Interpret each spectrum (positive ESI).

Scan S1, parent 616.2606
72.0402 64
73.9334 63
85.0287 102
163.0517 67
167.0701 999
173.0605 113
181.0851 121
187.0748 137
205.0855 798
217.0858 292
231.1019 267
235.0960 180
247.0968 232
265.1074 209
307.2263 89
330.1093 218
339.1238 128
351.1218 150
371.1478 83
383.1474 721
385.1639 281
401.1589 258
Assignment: Ion C28H42NO14+, likely [M+NH4]+ of C28H38O14; structure open. Likely class: Lignan glycosides. Confidence 0.98. It comes off at 3.6 min.
Peaks:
85.0287: C4H5O2+
167.0701: C9H11O3+
173.0605: C11H9O2+
187.0748: C12H11O2+
205.0855: C12H13O3+
217.0858: C13H13O3+
231.1019: C14H15O3+
235.0960: C13H15O4+
247.0968: C14H15O4+
265.1074: C14H17O5+
307.2263: C19H31O3+
330.1093: C18H18O6+•

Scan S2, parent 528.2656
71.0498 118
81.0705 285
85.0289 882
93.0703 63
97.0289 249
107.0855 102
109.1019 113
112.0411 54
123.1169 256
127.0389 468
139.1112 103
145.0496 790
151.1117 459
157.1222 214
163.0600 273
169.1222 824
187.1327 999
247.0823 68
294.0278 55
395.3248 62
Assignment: Ion C22H42NO13+, likely [M+NH4]+ of C22H38O13; structure open. Confidence 0.99. It comes off at 3.7 min.
Peaks:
71.0498: C4H7O+
81.0705: C6H9+
85.0289: C4H5O2+
93.0703: C7H9+
97.0289: C5H5O2+
107.0855: C8H11+
109.1019: C8H13+
123.1169: C9H15+
127.0389: C6H7O3+
139.1112: C9H15O+
145.0496: C6H9O4+
151.1117: C10H15O+
157.1222: C9H17O2+
163.0600: C6H11O5+
169.1222: C10H17O2+
187.1327: C10H19O3+
247.0823: C10H15O7+

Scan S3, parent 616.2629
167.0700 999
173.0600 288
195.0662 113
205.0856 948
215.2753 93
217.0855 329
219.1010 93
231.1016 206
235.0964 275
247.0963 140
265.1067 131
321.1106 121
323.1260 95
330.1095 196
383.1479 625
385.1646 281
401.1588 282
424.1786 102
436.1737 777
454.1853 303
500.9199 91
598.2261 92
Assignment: The ion is C28H42NO14+. Confidence 0.99. It comes off at 3.6 min.
Peaks:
167.0700: C9H11O3+
173.0600: C11H9O2+
195.0662: C10H11O4+
205.0856: C12H13O3+
217.0855: C13H13O3+
219.1010: C13H15O3+
231.1016: C14H15O3+
235.0964: C13H15O4+
247.0963: C14H15O4+
265.1067: C14H17O5+
330.1095: C18H18O6+•
454.1853: C25H28NO7+

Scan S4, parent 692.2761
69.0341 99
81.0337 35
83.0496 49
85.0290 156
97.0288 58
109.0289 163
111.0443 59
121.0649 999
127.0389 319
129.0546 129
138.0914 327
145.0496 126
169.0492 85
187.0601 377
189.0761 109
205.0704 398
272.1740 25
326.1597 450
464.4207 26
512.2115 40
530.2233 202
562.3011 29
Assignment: The ion is C30H46NO17+. Confidence 0.99. It comes off at 3.6 min.
Peaks:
69.0341: C4H5O+
83.0496: C5H7O+
85.0290: C4H5O2+
97.0288: C5H5O2+
109.0289: C6H5O2+
111.0443: C6H7O2+
121.0649: C8H9O+
127.0389: C6H7O3+
129.0546: C6H9O3+
138.0914: C8H12NO+
145.0496: C6H9O4+
169.0492: C8H9O4+
187.0601: C8H11O5+
189.0761: C8H13O5+
205.0704: C8H13O6+
326.1597: C16H24NO6+
530.2233: C24H36NO12+

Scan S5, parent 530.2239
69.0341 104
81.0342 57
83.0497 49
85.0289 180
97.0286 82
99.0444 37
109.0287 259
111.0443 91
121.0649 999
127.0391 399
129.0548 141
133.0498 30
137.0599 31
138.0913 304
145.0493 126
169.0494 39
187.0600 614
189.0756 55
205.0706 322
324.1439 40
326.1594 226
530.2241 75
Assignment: Ion C24H36NO12+, likely [M+H]+ of C24H35NO12; structure open. Confidence 0.91. It comes off at 3.7 min.
Peaks:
69.0341: C4H5O+
81.0342: C5H5O+
83.0497: C5H7O+
85.0289: C4H5O2+
97.0286: C5H5O2+
109.0287: C6H5O2+
111.0443: C6H7O2+
121.0649: C8H9O+
127.0391: C6H7O3+
129.0548: C6H9O3+
138.0913: C8H12NO+
145.0493: C6H9O4+
187.0600: C8H11O5+
189.0756: C8H13O5+
205.0706: C8H13O6+
326.1594: C16H24NO6+
530.2241: precursor

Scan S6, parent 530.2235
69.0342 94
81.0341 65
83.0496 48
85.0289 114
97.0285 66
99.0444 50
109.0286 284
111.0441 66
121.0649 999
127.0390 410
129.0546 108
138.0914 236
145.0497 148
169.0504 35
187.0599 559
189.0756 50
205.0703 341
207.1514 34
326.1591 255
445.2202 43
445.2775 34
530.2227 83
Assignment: Ion C24H36NO12+, likely [M+H]+ of C24H35NO12; structure open. Confidence 0.91. It comes off at 3.7 min.
Peaks:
69.0342: C4H5O+
81.0341: C5H5O+
83.0496: C5H7O+
85.0289: C4H5O2+
97.0285: C5H5O2+
99.0444: C5H7O2+
109.0286: C6H5O2+
111.0441: C6H7O2+
121.0649: C8H9O+
127.0390: C6H7O3+
129.0546: C6H9O3+
138.0914: C8H12NO+
145.0497: C6H9O4+
187.0599: C8H11O5+
189.0756: C8H13O5+
205.0703: C8H13O6+
326.1591: C16H24NO6+
530.2227: precursor

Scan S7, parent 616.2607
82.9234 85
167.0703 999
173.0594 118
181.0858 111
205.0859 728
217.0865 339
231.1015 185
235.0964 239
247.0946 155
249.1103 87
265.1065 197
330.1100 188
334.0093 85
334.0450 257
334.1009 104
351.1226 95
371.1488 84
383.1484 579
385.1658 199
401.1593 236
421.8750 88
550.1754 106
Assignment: Ion C28H42NO14+, likely [M+NH4]+ of C28H38O14; structure open. Confidence 0.96. It comes off at 3.7 min.
Peaks:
167.0703: C9H11O3+
173.0594: C11H9O2+
181.0858: C10H13O3+
205.0859: C12H13O3+
217.0865: C13H13O3+
231.1015: C14H15O3+
235.0964: C13H15O4+
265.1065: C14H17O5+
330.1100: C18H18O6+•
334.1009: C24H14O2+•

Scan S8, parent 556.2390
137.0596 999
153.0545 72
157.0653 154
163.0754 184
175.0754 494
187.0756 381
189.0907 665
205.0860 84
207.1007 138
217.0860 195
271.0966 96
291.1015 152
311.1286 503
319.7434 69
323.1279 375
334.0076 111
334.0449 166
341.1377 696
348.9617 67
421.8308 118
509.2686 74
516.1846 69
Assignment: C26H34O12, [M+NH4]+, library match (level 2). SMILES COc1cc(C(O)C2COC(c3ccc(OC4OC(CO)C(O)C(O)C4O)c(OC)c3)C2CO)ccc1O Isomers are not excluded. Compound class: Lignans, neolignans and related compounds > Lignan glycosides. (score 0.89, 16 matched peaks). It comes off at 3.5 min.
Peaks:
137.0596: C8H9O2+
153.0545: C8H9O3+
157.0653: C11H9O+
163.0754: C10H11O2+
175.0754: C11H11O2+
187.0756: C12H11O2+
189.0907: C12H13O2+
205.0860: C12H13O3+
207.1007: C12H15O3+
217.0860: C13H13O3+
271.0966: C16H15O4+
291.1015: C19H15O3+

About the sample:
Sample origin: Teucrium scorodonia
Instrument: Orbitrap Fusion
Setting: botanical garden, adult live plants
Material: flower
Project: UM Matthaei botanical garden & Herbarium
Keywords: Plant peptides
